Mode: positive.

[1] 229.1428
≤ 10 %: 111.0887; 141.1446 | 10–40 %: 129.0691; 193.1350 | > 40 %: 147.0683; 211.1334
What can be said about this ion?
Ion formula C12H21O4+; adduct and structure open. (p = 0.94). Retention time: 7.4 min.
Fragment ions: 211.1334 C12H19O3+ (loss of H2O); 129.0691 C10H9+

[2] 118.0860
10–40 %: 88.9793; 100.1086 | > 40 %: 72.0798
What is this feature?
Ion formula C5H12NO2+; adduct and structure open. (p = 0.94). Retention time: 7.5 min.
Fragment ions: 72.0798 C4H10N+ (loss of CH2O2)

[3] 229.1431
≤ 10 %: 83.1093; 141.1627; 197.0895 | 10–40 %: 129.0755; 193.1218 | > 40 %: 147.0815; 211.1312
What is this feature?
Ion formula C12H21O4+; adduct and structure open. (p = 0.94). Retention time: 19.3 min.
Fragment ions: 211.1312 C12H19O3+ (loss of H2O); 193.1218 C12H17O2+ (loss of 2 H2O); 147.0815 C10H11O+ (loss of C2H10O3); 141.1627 C10H21+ (loss of C2O4)

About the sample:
Organism or sample type: Homo sapiens
Instrument: LTQ Orbitrap Velos (Thermo Scientific)
Sample metadata: material: maternal plasma
Study: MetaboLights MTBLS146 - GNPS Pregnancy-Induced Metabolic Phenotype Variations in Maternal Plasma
Tags: Homo sapiens
